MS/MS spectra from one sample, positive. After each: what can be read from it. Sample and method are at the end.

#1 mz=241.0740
#1 85.0649(1.00) = C5H9O+
#2 103.0752(0.10) = C5H11O2+
#3 223.0636(0.18) = C8H15O5S+ loss of H2O
#4 241.0736(0.15) = precursor
Result: Ion C8H17O6S+, likely [M+H]+ of C8H16O6S; structure open. (p = 0.96). Elutes at 3.7 min.

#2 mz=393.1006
#1 185.0423(0.04) = C6H10NaO5+
#2 203.0526(0.24) = C6H12NaO6+
#3 213.0370(0.23) = C7H10NaO6+
#4 231.0477(0.62) = C7H12NaO7+
#5 393.1005(1.00) = precursor
Result: Ion C13H22NaO12+, likely [M+Na]+ of C13H22O12; structure open. (p = 0.97). Elutes at 1.7 min.

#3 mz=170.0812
#1 84.0445(1.00) = C4H6NO+ loss of C4H6O2
#2 96.0808(0.52) = C6H10N+ loss of C2H2O3
#3 107.9599(0.07)
#4 124.0758(0.47) = C7H10NO+ loss of CH2O2
#5 128.0708(0.06) = C6H10NO2+ loss of C2H2O
#6 132.9787(0.07)
#7 142.0864(0.35) = C7H12NO2+ loss of CO
#8 146.9946(0.23)
#9 152.0708(0.13) = C8H10NO2+ loss of H2O
#10 170.0813(0.77) = precursor
Result: Ion formula C8H12NO3+; adduct and structure open. (p = 1.00). Elutes at 1.5 min.

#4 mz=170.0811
#1 84.0445(0.94) = C4H6NO+ loss of C4H6O2
#2 96.0807(0.54) = C6H10N+ loss of C2H2O3
#3 106.0652(0.08) = C7H8N+ loss of CH2O2 + H2O
#4 110.0600(0.09) = C6H8NO+ loss of C2H4O2
#5 124.0757(0.54) = C7H10NO+ loss of CH2O2
#6 128.0706(0.15) = C6H10NO2+ loss of C2H2O
#7 142.0863(0.39) = C7H12NO2+ loss of CO
#8 152.0709(0.21) = C8H10NO2+ loss of H2O
#9 155.0335(0.07)
#10 170.0811(1.00) = precursor
Result: Ion formula C8H12NO3+; adduct and structure open. (p = 1.00). Elutes at 6.3 min.

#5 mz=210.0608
#1 118.0496(0.21)
#2 129.0182(1.00) = C5H5O4+ loss of CH7NO3
#3 139.0025(0.23)
#4 147.0289(0.43) = C5H7O5+ loss of CH5NO2
#5 157.0131(0.36) = C6H5O5+ loss of 2 H2O + NH3
#6 176.9806(0.07)
#7 184.9565(0.13)
#8 186.9671(0.19)
#9 192.1018(0.18)
#10 194.9408(0.17)
Result: Ion formula C6H12NO7+; adduct and structure open. Likely class: Carboxylic acids and derivatives. (p = 1.00). Elutes at 5.8 min.

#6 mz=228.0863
#1 80.0496(0.23) = C5H6N+
#2 110.0600(0.07) = C6H8NO+
#3 126.0549(0.07) = C6H8NO2+
#4 138.0549(0.12) = C7H8NO2+ loss of C3H6O3
#5 138.0913(0.10) = C8H12NO+ loss of C2H2O4
#6 154.0498(1.00) = C7H8NO3+ loss of C3H6O2
#7 164.0705(0.11) = C9H10NO2+ loss of CH2O2 + H2O
#8 180.0657(0.09) = C9H10NO3+ loss of CH4O2
#9 210.0759(0.15) = C10H12NO4+ loss of H2O
#10 228.0862(0.48) = precursor
Result: Ion formula C10H14NO5+; adduct and structure open. (p = 0.99). Elutes at 2.7 min.

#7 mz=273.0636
#1 71.0495(0.42) = C4H7O+
#2 81.0336(0.47) = C5H5O+
#3 83.0490(0.12) = C5H7O+
#4 99.0441(1.00) = C5H7O2+
#5 117.0549(0.39) = C5H9O3+
#6 120.9953(0.28) = C3H5O3S+
#7 135.0652(0.12) = C5H11O4+
#8 149.0269(0.25) = C5H9O3S+
#9 255.0526(0.23) = C8H15O7S+ loss of H2O
#10 273.0648(0.82) = precursor
Result: Ion C8H17O8S+, likely [M+H]+ of C8H16O8S; structure open. Likely class: Organooxygen compounds. (p = 0.94). Elutes at 2.2 min.
Structure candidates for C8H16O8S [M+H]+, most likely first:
  O=C(O)C(O)CS(=O)CC(O)C(O)C(O)CO (in silico) 0.17
  not listed 0.83

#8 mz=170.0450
#1 109.0284(0.05) = C6H5O2+ loss of CH3NO2
#2 114.0550(0.77) = C5H8NO2+ loss of C2O2
#3 127.0389(0.27) = C6H7O3+ loss of HNCO
#4 142.0499(1.00) = C6H8NO3+ loss of CO
#5 155.0338(0.64)
Result: Ion formula C7H8NO4+; adduct and structure open. (p = 0.98). Elutes at 4.4 min.

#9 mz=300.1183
#1 86.0602(0.05) = C4H8NO+
#2 114.0549(0.26) = C5H8NO2+
#3 127.0502(0.07) = C5H7N2O2+
#4 155.0815(0.06) = C7H11N2O2+
#5 171.0401(0.08) = C6H7N2O4+
#6 199.0714(1.00) = C8H11N2O4+
#7 300.1185(0.43) = precursor
Result: Ion C12H18N3O6+, likely [M+H]+ of C12H17N3O6; structure open. Likely class: Carboxylic acids and derivatives. (p = 0.89). Elutes at 5.9 min.

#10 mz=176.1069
#1 95.0492(0.05) = C6H7O+ loss of C5H7N
#2 98.0601(0.05) = C5H8NO+ loss of C6H6
#3 105.0335(1.00) = C7H5O+ loss of C4H9N
#4 130.0649(0.04) = C9H8N+ loss of C2H6O
#5 134.0600(0.08) = C8H8NO+ loss of C3H6
#6 140.0705(0.06)
#7 158.0814(0.06)
#8 176.1064(0.39) = precursor
Result: Ion formula C11H14NO+; adduct and structure open. (p = 0.99). Elutes at 6.0 min.

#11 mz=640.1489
#1 84.0445(0.29) = C4H6NO+
#2 96.0443(0.08) = C5H6NO+
#3 109.0284(0.08) = C6H5O2+
#4 126.0549(0.65) = C6H8NO2+
#5 138.0550(1.00) = C7H8NO2+
#6 144.0656(0.21) = C6H10NO3+
#7 168.0656(0.23) = C8H10NO3+
#8 186.0760(0.22) = C8H12NO4+
#9 204.0867(0.68) = C8H14NO5+
#10 261.0367(0.15) = C6H14O9P+
Result: Ion formula C20H35NO20P+; adduct and structure open. Likely class: Organooxygen compounds. (p = 0.98). Elutes at 7.2 min.

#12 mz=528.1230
#1 185.0423(0.74)
#2 203.0527(0.75)
#3 204.0181(1.00)
#4 222.0288(0.63)
#5 246.0287(0.57)
#6 261.0279(0.41)
#7 347.0950(0.69)
#8 348.0602(0.48) = C11H7FN9O4+
#9 365.1059(0.92)
#10 366.1100(0.40)
Result: Best formula C17H18FN9O10 as [M+H]+; not identified further. Elutes at 1.4 min.

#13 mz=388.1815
#1 84.0810(0.24)
#2 85.0285(0.59) = C4H5O2+
#3 86.0965(0.41)
#4 97.0284(0.64) = C5H5O2+
#5 109.0286(0.44) = C6H5O2+
#6 127.0389(1.00) = C6H7O3+
#7 129.1021(0.36)
#8 145.0498(0.39) = C6H9O4+
#9 173.0445(0.30) = C7H9O5+
#10 191.0556(0.50) = C7H11O6+
Result: Ion formula C14H30NO11+; adduct and structure open. (p = 0.98). Elutes at 1.3 min.

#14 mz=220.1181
#1 84.0445(0.89) = C4H6NO+
#2 110.0965(0.41) = C7H12N+
#3 130.0499(0.31) = C5H8NO3+ loss of C4H10O2
#4 138.0913(0.32) = C8H12NO+ loss of CH6O4
#5 142.0390(0.46)
#6 156.1022(0.58) = C8H14NO2+ loss of CH2O2 + H2O
#7 174.1126(0.69) = C8H16NO3+ loss of CH2O2
#8 184.0970(0.43) = C9H14NO3+ loss of 2 H2O
#9 202.1073(0.30) = C9H16NO4+ loss of H2O
#10 220.1180(1.00) = precursor
Result: Ion C9H18NO5+, likely [M+H]+ of C9H17NO5; structure open. Likely class: Carboxylic acids and derivatives. (p = 1.00). Elutes at 1.8 min.
Structure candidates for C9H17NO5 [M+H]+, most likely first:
  2-(2-hydroxybutylamino)pentanedioic acid, CCC(O)CNC(CCC(=O)O)C(=O)O 0.16
  CC(O)C(C)NC(CCC(=O)O)C(=O)O (in silico) 0.07
  not listed 0.77

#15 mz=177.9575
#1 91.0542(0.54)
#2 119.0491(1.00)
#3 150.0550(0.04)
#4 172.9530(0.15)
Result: Unassigned. Elutes at 7.2 min.

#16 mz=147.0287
#1 71.0495(0.05)
#2 84.0445(0.12)
#3 84.0810(0.05)
#4 85.0283(0.07) = C4H5O2+ loss of CH2O3
#5 87.0077(0.34) = C3H3O3+ loss of C2H4O2
#6 91.0541(0.20)
#7 119.0491(0.32)
#8 123.9646(0.32)
#9 124.0150(0.05)
#10 129.0182(1.00) = C5H5O4+ loss of H2O
Result: Ion formula C5H7O5+; adduct and structure open. Possibly formed in the source. (p = 1.00). Elutes at 5.8 min.

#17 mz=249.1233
#1 72.0811(0.59) = C4H10N+
#2 178.0499(1.00) = C9H8NO3+ loss of C4H9N
#3 190.0499(0.04) = C10H8NO3+ loss of C3H9N
#4 232.0969(0.78) = C13H14NO3+ loss of NH3
#5 249.1233(0.48) = precursor
Result: Ion C13H17N2O3+, likely [M+H]+ of C13H16N2O3; structure open. (p = 0.82). Elutes at 2.1 min.

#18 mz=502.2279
#1 107.0855(0.14) = C8H11+
#2 125.0596(0.20) = C7H9O2+
#3 135.0804(1.00) = C9H11O+
#4 142.0863(0.52) = C7H12NO2+
#5 160.0968(0.22) = C7H14NO3+
#6 163.0753(0.50) = C10H11O2+
#7 181.0859(0.29) = C10H13O3+
#8 325.1277(0.10) = C16H21O7+
#9 343.1389(0.07) = C16H23O8+
#10 502.2282(0.11) = precursor
Result: Best ion formula, uncertain: C23H36NO11+. (p = 0.66). Elutes at 7.9 min.

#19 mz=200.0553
#1 80.0497(0.08) = C5H6N+
#2 108.0444(0.13) = C6H6NO+ loss of C2H4O4
#3 136.0394(0.15) = C7H6NO2+ loss of CH2O2 + H2O
#4 164.0342(0.06) = C8H6NO3+ loss of 2 H2O
#5 182.0449(1.00) = C8H8NO4+ loss of H2O
#6 200.0554(0.16) = precursor
Result: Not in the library, but it fragments like 2,3,4-Trihydroxybenzoic acid (O=C(O)c1ccc(O)c(O)c1O) offset by +29.0265 = +CH3N. So [M+H]+ of C8H9NO5. The scaffold is a hypothesis. Elutes at 3.1 min.

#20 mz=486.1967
#1 79.0544(0.15) = C6H7+
#2 81.0700(0.25) = C6H9+
#3 109.0648(0.44) = C7H9O+
#4 119.0492(0.12) = C8H7O+
#5 125.0597(0.44) = C7H9O2+
#6 137.0597(0.74) = C8H9O2+
#7 142.0863(1.00) = C7H12NO2+
#8 160.0968(0.49) = C7H14NO3+
#9 165.0547(0.66) = C9H9O3+
#10 309.0962(0.13) = C15H17O7+
Result: Ion formula C22H32NO11+; adduct and structure open. (p = 0.95). Elutes at 7.7 min.

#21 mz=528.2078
#1 70.0655(0.09) = C4H8N+
#2 91.0542(0.07) = C7H7+
#3 119.0492(0.12) = C8H7O+
#4 125.0596(0.10) = C7H9O2+
#5 142.0863(0.22) = C7H12NO2+
#6 147.0440(0.14) = C9H7O2+
#7 160.0967(0.10) = C7H14NO3+
#8 175.0390(0.39) = C10H7O3+
#9 207.0652(1.00) = C11H11O4+
#10 311.1749(0.06)
Result: Ion formula C24H34NO12+; adduct and structure open. (p = 0.94). Elutes at 7.8 min.

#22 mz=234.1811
#1 72.0811(0.64) = C4H10N+
#2 84.0809(0.06) = C5H10N+
#3 112.1119(0.06) = C7H14N+
#4 118.0500(0.07) = C4H8NO3+
#5 146.0813(0.62) = C6H12NO3+ loss of C4H12N2
#6 160.0971(0.14) = C7H14NO3+ loss of C3H10N2
#7 163.1079(0.11) = C6H15N2O3+ loss of C4H9N
#8 177.1224(0.04) = C7H17N2O3+ loss of C3H7N
#9 217.1550(0.60) = C10H21N2O3+ loss of NH3
#10 234.1814(1.00) = precursor
Result: Level 3: related to the [M+H]+ ion of 3-hydroxypropionyl spermidine, NCCCNCCCCNC(=O)CCO, with +O (+15.9949 Da). Likely C10H23N3O3, observed as [M+H]+. Most simply an extra oxygen (hydroxylated or oxidized form), position undetermined. The scaffold is a hypothesis. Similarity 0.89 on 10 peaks. Elutes at 0.9 min.

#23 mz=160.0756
#1 72.9373(0.04)
#2 90.9476(0.03)
#3 113.9637(0.11)
#4 115.0542(0.10) = C9H7+ loss of CH3NO
#5 117.0572(0.06) = C8H7N+•
#6 118.0650(0.04) = C8H8N+ loss of C2H2O
#7 131.9743(0.07)
#8 132.0807(0.16) = C9H10N+ loss of CO
#9 133.0645(0.03) = C9H9O+ loss of HCN
#10 160.0757(1.00) = precursor
Result: Ion formula C10H10NO+; adduct and structure open. (p = 0.98). Elutes at 2.7 min.

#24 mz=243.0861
#1 123.0440(0.17) = C7H7O2+
#2 137.0597(0.22) = C8H9O2+
#3 140.0467(1.00) = C7H8O3+•
#4 155.0703(0.95) = C8H11O3+ loss of C3H4O3
#5 165.0546(0.20) = C9H9O3+ loss of C2H6O3
#6 180.0417(0.18) = C9H8O4+•
#7 181.0495(0.78) = C9H9O4+ loss of C2H6O2
#8 193.0495(0.29) = C10H9O4+ loss of CH6O2
#9 207.0652(0.29) = C11H11O4+ loss of 2 H2O
#10 225.0758(0.17) = C11H13O5+ loss of H2O
Result: Ion C11H15O6+, likely [M+H]+ of C11H14O6; structure open. Likely class: Organooxygen compounds. (p = 0.99). Elutes at 7.8 min.
Structure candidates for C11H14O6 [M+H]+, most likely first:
  2,3-dihydroxy-1-(4-hydroxy-3,5-dimethoxyphenyl)propan-1-one, COc1cc(C(=O)C(O)CO)cc(OC)c1O 0.48
  methyl 2-hydroxy-2-(4-hydroxy-3,5-dimethoxyphenyl)acetate, COC(=O)C(O)c1cc(OC)c(O)c(OC)c1 0.04
  not listed 0.48

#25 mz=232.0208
#1 85.0285(0.11) = C4H5O2+
#2 86.0059(0.04) = C3H4NS+
#3 88.0393(0.04) = C3H6NO2+
#4 103.0325(0.05) = C3H7N2S+
#5 127.0323(0.34) = C5H7N2S+
#6 173.0378(0.07) = C6H9N2O2S+ loss of CHNS
#7 186.0153(0.68) = C6H8N3S2+ loss of CH2O2
#8 232.0208(1.00) = precursor
Result: Ion C7H10N3O2S2+, likely [M+H]+ of C7H9N3O2S2; structure open. (p = 0.98). Elutes at 4.4 min.
Structure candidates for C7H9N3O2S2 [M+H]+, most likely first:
  O=C(O)C1CSC(N2CCNC2=S)=N1 (in silico) 0.13
  O=C(O)C1CSC(NC2=NCCS2)=N1 (in silico) 0.03
  not listed 0.84

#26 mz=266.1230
#1 86.0601(0.13) = C4H8NO+
#2 87.0441(0.19) = C4H7O2+
#3 97.0285(0.10) = C5H5O2+
#4 98.0601(0.27) = C5H8NO+
#5 116.0706(0.11) = C5H10NO2+
#6 181.9617(0.47)
#7 182.0812(0.13) = C9H12NO3+ loss of CH8O4
#8 230.1025(0.24) = C10H16NO5+ loss of 2 H2O
#9 248.1128(1.00) = C10H18NO6+ loss of H2O
#10 266.1232(0.15) = precursor
Result: Ion C10H20NO7+, likely [M+H]+ of C10H19NO7; structure open. Likely class: Carboxylic acids and derivatives. (p = 0.98). Elutes at 1.0 min.
Structure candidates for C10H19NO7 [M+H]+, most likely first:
  1-[(3-carboxypropyl)amino]-1-deoxy-fructofuranose, O=C(O)CCCNCC1(O)OC(CO)C(O)C1O 0.30
  O=C(O)CCCNCC1(O)OCC(O)C(O)C1O 0.09
  O=C(O)CCCNC1C(O)OC(CO)C(O)C1O 0.06
  O=C(O)CCCNCC(=O)C(O)C(O)C(O)CO 0.04
  O=C(O)CCCNCC1OC(O)(CO)C(O)C1O 0.03
  not listed 0.48

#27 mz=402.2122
#1 70.0654(0.08) = C4H8N+
#2 81.0701(0.14) = C6H9+
#3 84.0808(0.14) = C5H10N+
#4 86.0965(0.08) = C5H12N+
#5 99.0441(0.07) = C5H7O2+
#6 102.0914(0.08) = C5H12NO+
#7 123.1167(0.29) = C9H15+
#8 145.0496(0.41) = C6H9O4+
#9 202.1073(1.00) = C9H16NO4+
#10 402.2115(0.56) = precursor
Result: Ion C19H32NO8+, likely [M+H]+ of C19H31NO8; structure open. Likely class: Carboxylic acids and derivatives. (p = 0.96). Elutes at 7.7 min.
Structure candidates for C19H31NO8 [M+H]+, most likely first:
  CC1(C)CC(OC(=O)CCC(=O)O)CC(C)(C)N1CCOC(=O)CCC(=O)O (in silico) 0.22
  not listed 0.78

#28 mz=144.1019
#1 79.0544(0.13) = C6H7+ loss of CH7NO2
#2 81.0701(0.38) = C6H9+ loss of CH5NO2
#3 84.9598(0.04)
#4 99.0441(0.06) = C5H7O2+ loss of C2H7N
#5 109.0649(0.28) = C7H9O+ loss of H2O + NH3
#6 116.0193(0.10)
#7 126.0914(0.05) = C7H12NO+ loss of H2O
#8 127.0754(0.55) = C7H11O2+ loss of NH3
#9 134.0298(0.06)
#10 144.1020(1.00) = precursor
Result: Ion formula C7H14NO2+; adduct and structure open. (p = 0.97). Elutes at 1.0 min.

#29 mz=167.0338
#1 81.0336(0.13) = C5H5O+ loss of C3H2O3
#2 83.0492(0.13) = C5H7O+ loss of C3O3
#3 93.0334(0.04) = C6H5O+ loss of C2H2O3
#4 97.0284(0.10) = C5H5O2+ loss of C3H2O2
#5 109.0284(0.36) = C6H5O2+ loss of C2H2O2
#6 111.0440(0.21) = C6H7O2+ loss of C2O2
#7 121.0284(1.00) = C7H5O2+ loss of CH2O2
#8 137.0232(0.04) = C7H5O3+ loss of CH2O
#9 149.0233(0.07) = C8H5O3+ loss of H2O
#10 167.0339(0.13) = precursor
Result: Ion formula C8H7O4+; adduct and structure open. (p = 0.99). Elutes at 2.7 min.

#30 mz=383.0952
#1 70.0655(0.01)
#2 185.0420(0.20) = C6H10NaO5+
#3 221.0422(0.14) = C9H10NaO5+
#4 221.0782(0.01) = C10H14NaO4+
#5 383.0943(1.00) = precursor
Result: Ion C15H20NaO10+, likely [M+Na]+ of C15H20O10; structure open. (p = 0.99). Elutes at 7.8 min.
Structure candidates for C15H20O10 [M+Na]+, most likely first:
  Benzoic acid + 1O, 2MeO, O-Hex, COc1cc(C(=O)OC2OC(CO)C(O)C(O)C2O)cc(OC)c1O 0.07
  Glucosyringic acid, COc1cc(C(=O)O)cc(OC)c1OC1OC(CO)C(O)C(O)C1O 0.07
  not listed 0.86

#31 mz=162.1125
#1 79.0544(0.02) = C6H7+ loss of CH9NO3
#2 85.0285(0.11) = C4H5O2+ loss of C3H11NO
#3 102.0915(0.10) = C5H12NO+ loss of C2H4O2
#4 103.0390(0.35) = C4H7O3+ loss of C3H9N
#5 162.1126(1.00) = precursor
Result: Ion formula C7H16NO3+; adduct and structure open. (p = 1.00). Elutes at 1.0 min.

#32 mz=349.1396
#1 130.0652(0.47) = C9H8N+
#2 144.0807(0.54) = C10H10N+
#3 146.0601(0.76) = C9H8NO+
#4 156.0809(0.70) = C11H10N+
#5 168.0808(0.30) = C12H10N+
#6 183.0918(0.30) = C12H11N2+
#7 188.0706(0.74) = C11H10NO2+
#8 229.0972(1.00) = C13H13N2O2+
#9 332.1126(0.63) = C17H18NO6+ loss of NH3
#10 349.1397(0.33) = precursor
Result: Ion formula C17H21N2O6+; adduct and structure open. (p = 1.00). Elutes at 7.7 min.

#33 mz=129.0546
#1 83.0493(1.00) = C5H7O+ loss of CH2O2
#2 84.0445(0.11)
#3 84.0809(0.05)
#4 85.0286(0.66) = C4H5O2+ loss of C2H4O
#5 87.0442(0.04) = C4H7O2+ loss of C2H2O
#6 101.0598(0.13) = C5H9O2+ loss of CO
#7 106.0042(0.04)
#8 111.0441(0.51) = C6H7O2+ loss of H2O
#9 123.9658(0.05)
#10 129.0546(0.17) = precursor
Result: Ion formula C6H9O3+; adduct and structure open. Possibly formed in the source. (p = 1.00). Elutes at 1.8 min.

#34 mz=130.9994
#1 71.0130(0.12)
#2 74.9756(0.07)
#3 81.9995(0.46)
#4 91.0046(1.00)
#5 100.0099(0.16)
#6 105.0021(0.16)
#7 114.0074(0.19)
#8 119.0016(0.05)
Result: Unknown. Elutes at 2.5 min.

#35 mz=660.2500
#1 117.0335(0.05) = C8H5O+
#2 125.0597(0.05) = C7H9O2+
#3 142.0863(0.12) = C7H12NO2+
#4 145.0284(0.31) = C9H5O2+
#5 160.0969(0.06) = C7H14NO3+
#6 177.0547(1.00) = C10H9O3+
#7 321.0966(0.04) = C16H17O7+
Result: Best ion formula, uncertain: C29H42NO16+. (p = 0.84). Elutes at 7.6 min.

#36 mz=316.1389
#1 85.0285(0.07) = C4H5O2+
#2 121.0648(0.13) = C8H9O+
#3 136.0758(0.27) = C8H10NO+
#4 137.0598(0.26) = C8H9O2+
#5 148.0758(0.27) = C9H10NO+
#6 154.0865(0.17) = C8H12NO2+
#7 160.0759(0.13) = C10H10NO+
#8 280.1177(1.00) = C14H18NO5+ loss of 2 H2O
#9 298.1277(0.08) = C14H20NO6+ loss of H2O
#10 316.1389(0.07) = precursor
Result: Ion C14H22NO7+, likely [M+H]+ of C14H21NO7; structure open. (p = 0.99). Elutes at 1.2 min.
Structure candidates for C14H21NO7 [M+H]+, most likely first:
  Oc1ccc(C(O)CNCC2(O)OCC(O)C(O)C2O)cc1 (in silico) 0.06
  OCC1OC(O)(CNCC(O)c2ccc(O)cc2)C(O)C1O (in silico) 0.05
  not listed 0.89

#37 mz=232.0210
#1 86.0060(0.05) = C3H4NS+
#2 86.0966(0.03)
#3 88.0393(0.05) = C3H6NO2+
#4 103.0324(0.05) = C3H7N2S+
#5 127.0324(0.37) = C5H7N2S+
#6 173.0379(0.09) = C6H9N2O2S+ loss of CHNS
#7 186.0154(0.80) = C6H8N3S2+ loss of CH2O2
#8 232.0210(1.00) = precursor
Result: Ion C7H10N3O2S2+, likely [M+H]+ of C7H9N3O2S2; structure open. (p = 0.99). Elutes at 5.1 min.
Structure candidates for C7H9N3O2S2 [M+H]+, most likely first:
  O=C(O)C1CSC(N2CCNC2=S)=N1 (in silico) 0.13
  O=C(O)C1CSC(NC2=NCCS2)=N1 (in silico) 0.03
  not listed 0.84

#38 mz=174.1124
#1 79.0545(0.03) = C6H7+ loss of C2H9NO3
#2 84.0809(0.21) = C5H10N+ loss of C3H6O3
#3 97.0649(0.02) = C6H9O+ loss of C2H7NO2
#4 128.1070(0.28) = C7H14NO+ loss of CH2O2
#5 174.1126(1.00) = precursor
Result: Ion C8H16NO3+, likely [M+H]+ of C8H15NO3; structure open. (p = 0.96). Elutes at 1.1 min.

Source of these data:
Organism: Solanum lycopersicum
Instrument: Q Exactive
Sample metadata: extract: methanol-water (1:1); method: Scherzo column, positive ESI, Q Exactive; material: Stem
Dataset: Tomato Endophyte Positive Mode
MassIVE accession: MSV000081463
